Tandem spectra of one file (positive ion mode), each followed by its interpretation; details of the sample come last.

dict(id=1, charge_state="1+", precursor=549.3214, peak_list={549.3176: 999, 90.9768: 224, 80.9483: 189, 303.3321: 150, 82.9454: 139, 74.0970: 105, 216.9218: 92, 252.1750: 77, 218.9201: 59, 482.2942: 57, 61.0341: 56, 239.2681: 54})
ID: Not annotated. RT 6.3 min.

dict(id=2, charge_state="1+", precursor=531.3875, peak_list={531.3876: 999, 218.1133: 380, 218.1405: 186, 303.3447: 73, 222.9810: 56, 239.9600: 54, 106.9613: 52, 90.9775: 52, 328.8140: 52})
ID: Unassigned. RT 6.3 min.

dict(id=3, charge_state="1+", precursor=270.2791, peak_list={270.2790: (999, "precursor"), 57.0706: (377, "C4H9+"), 71.0861: (233, "C5H11+"), 85.1017: (134, "C6H13+"), 219.7587: 47, 135.0026: 25, 69.0704: 13, 88.0759: 11, 55.0547: 8, 97.8596: 8})
ID: Composition C17H36NO+; not identified further. RT 6.4 min.

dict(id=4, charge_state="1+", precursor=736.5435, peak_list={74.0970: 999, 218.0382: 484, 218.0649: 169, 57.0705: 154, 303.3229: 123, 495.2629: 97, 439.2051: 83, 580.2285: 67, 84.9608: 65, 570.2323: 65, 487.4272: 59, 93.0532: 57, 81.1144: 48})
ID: Not annotated. RT 6.4 min.

dict(id=5, charge_state="1+", precursor=254.2477, peak_list={72.0450: (999, "C3H6NO+"), 254.2475: (454, "precursor"), 82.0656: (164, "C5H8N+"), 69.0706: (111, "C5H9+"), 83.0860: (98, "C6H11+"), 95.0858: (86, "C7H11+"), 55.0549: (82, "C4H7+"), 185.8897: 73, 81.0704: (72, "C6H9+"), 57.0706: (54, "C4H9+"), 68.0500: (54, "C4H6N+"), 56.0504: (48, "C3H6N+"), 67.0550: 36})
ID: Composition C16H32NO+; not identified further. RT 6.4 min.

dict(id=6, charge_state="1+", precursor=170.0965, peak_list={170.0964: (999, "precursor"), 92.0499: (164, "C6H6N+ (loss of C6H6)"), 93.0579: (122, "C6H7N+•"), 114.1277: 39, 99.8901: 16})
ID: Composition C12H12N+; not identified further. Likely class: Benzene and substituted derivatives. RT 6.4 min.

dict(id=7, charge_state="1+", precursor=304.2996, peak_list={304.2990: (999, "precursor"), 80.0501: (461, "C5H6N+"), 224.8926: 108, 57.0705: (93, "C4H9+"), 90.9767: 50})
ID: Composition C21H38N+; not identified further. Likely class: Pyridines and derivatives. RT 6.5 min.

dict(id=8, charge_state="1+", precursor=170.0964, peak_list={170.0963: (999, "precursor"), 92.0500: (132, "C6H6N+ (loss of C6H6)"), 93.0576: (116, "C6H7N+•"), 114.1274: 34, 58.9463: 12})
ID: Composition C12H12N+; not identified further. Likely class: Benzene and substituted derivatives. RT 6.5 min.

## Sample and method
Source: Escherichia coli
Mass spectrometer: Q Exactive HF
Preparation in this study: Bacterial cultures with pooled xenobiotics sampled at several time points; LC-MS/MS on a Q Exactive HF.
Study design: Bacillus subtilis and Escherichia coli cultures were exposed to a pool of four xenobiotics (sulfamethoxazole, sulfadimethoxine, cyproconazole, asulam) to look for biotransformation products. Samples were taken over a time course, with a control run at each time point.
Method: Q Exactive HF
Time: time point 3
Treatment: control (no xenobiotics)
Dataset: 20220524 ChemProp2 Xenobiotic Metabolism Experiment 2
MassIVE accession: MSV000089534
